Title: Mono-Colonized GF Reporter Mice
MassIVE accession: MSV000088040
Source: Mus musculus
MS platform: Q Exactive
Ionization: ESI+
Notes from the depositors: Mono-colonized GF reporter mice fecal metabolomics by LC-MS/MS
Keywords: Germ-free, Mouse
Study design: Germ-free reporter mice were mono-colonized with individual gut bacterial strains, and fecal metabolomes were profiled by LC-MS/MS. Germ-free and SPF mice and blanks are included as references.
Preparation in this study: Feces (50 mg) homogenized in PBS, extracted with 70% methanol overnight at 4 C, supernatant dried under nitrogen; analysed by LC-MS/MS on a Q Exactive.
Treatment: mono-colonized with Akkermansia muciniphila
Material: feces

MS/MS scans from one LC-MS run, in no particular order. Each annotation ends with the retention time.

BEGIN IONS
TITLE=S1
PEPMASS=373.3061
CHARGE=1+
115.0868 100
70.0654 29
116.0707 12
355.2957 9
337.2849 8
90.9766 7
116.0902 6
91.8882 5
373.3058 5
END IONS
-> Likely formula C20H40N2O4 ([M+H]+, ion C20H41N2O4+). Class: Carboxylic acids and derivatives. RT = 4.3 min.
Peaks:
70.0654 C4H8N+
115.0868 C5H11N2O+
116.0707 C5H10NO2+
337.2849 C20H37N2O2+ (loss of 2 H2O)
355.2957 C20H39N2O3+ (loss of H2O)
373.3058 C20H41N2O4+ (precursor)

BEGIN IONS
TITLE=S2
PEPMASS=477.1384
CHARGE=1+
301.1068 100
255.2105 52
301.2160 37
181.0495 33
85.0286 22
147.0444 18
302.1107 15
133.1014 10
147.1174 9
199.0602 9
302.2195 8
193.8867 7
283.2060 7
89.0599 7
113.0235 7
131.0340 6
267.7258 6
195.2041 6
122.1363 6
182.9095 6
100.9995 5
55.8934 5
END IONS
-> Likely formula C23H24O11 ([M+H]+, ion C23H25O11+). RT = 4.0 min.
Peaks:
85.0286 C4H5O2+
89.0599 C4H9O2+
113.0235 C5H5O3+
131.0340 C5H7O4+
133.1014 C10H13+
147.0444 C9H7O2+
147.1174 C11H15+
181.0495 C9H9O4+
199.0602 C9H11O5+
301.1068 C17H17O5+ (loss of C6H8O6)

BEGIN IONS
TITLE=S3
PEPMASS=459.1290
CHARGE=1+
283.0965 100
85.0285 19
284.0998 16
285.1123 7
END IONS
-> The ion is C23H23O10+. RT = 4.0 min.
Peaks:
85.0285 C4H5O2+
283.0965 C17H15O4+ (loss of C6H8O6)
285.1123 C17H17O4+ (loss of C6H6O6)

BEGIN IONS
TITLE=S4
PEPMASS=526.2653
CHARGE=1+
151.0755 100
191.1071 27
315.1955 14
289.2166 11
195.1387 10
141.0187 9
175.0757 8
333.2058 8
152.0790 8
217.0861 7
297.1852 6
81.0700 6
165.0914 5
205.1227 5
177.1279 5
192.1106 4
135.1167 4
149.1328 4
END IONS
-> Likely formula C26H36O10 ([M+NH4]+, ion C26H40NO10+). RT = 4.0 min.
Peaks:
81.0700 C6H9+
135.1167 C10H15+
141.0187 C6H5O4+
149.1328 C11H17+
151.0755 C9H11O2+
165.0914 C10H13O2+
175.0757 C11H11O2+
177.1279 C12H17O+
191.1071 C12H15O2+
195.1387 C12H19O2+
205.1227 C13H17O2+
217.0861 C13H13O3+
289.2166 C19H29O2+
297.1852 C20H25O2+
315.1955 C20H27O3+
333.2058 C20H29O4+ (loss of C6H11NO6)

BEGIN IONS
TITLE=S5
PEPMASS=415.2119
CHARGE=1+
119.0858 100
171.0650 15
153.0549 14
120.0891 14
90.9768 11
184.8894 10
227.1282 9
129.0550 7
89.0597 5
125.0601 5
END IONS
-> The ion is C24H31O6+. RT = 6.7 min.
Possible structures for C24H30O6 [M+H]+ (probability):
14% Austinoneol, C=C1C2(C)CC3=C(C)C4(C=CC(=O)OC4(C)C)CCC3(C)C1(C(=O)OC)C(=O)C2O
86% not listed
Peaks:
119.0858 C9H11+
125.0601 C7H9O2+
129.0550 C6H9O3+
153.0549 C8H9O3+
171.0650 C8H11O4+
227.1282 C12H19O4+ (loss of C12H12O2)

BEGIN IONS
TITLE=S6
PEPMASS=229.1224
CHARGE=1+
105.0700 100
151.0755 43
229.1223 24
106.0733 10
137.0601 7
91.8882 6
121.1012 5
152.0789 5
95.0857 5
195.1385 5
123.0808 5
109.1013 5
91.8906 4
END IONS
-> Likely formula C15H16O2 ([M+H]+, ion C15H17O2+). Class: Stilbenes. RT = 3.9 min.
Possible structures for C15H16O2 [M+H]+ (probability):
9% COc1cc(O)cc(CCc2ccccc2)c1
5% Stilbostemin b, Cc1c(O)cc(CCc2ccccc2)cc1O
86% not listed
Peaks:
95.0857 C7H11+ (loss of C8H6O2)
105.0700 C8H9+ (loss of C7H8O2)
109.1013 C8H13+ (loss of C7H4O2)
121.1012 C9H13+ (loss of C6H4O2)
123.0808 C8H11O+ (loss of C7H6O)
137.0601 C8H9O2+ (loss of C7H8)
151.0755 C9H11O2+ (loss of C6H6)
229.1223 C15H17O2+ (precursor)
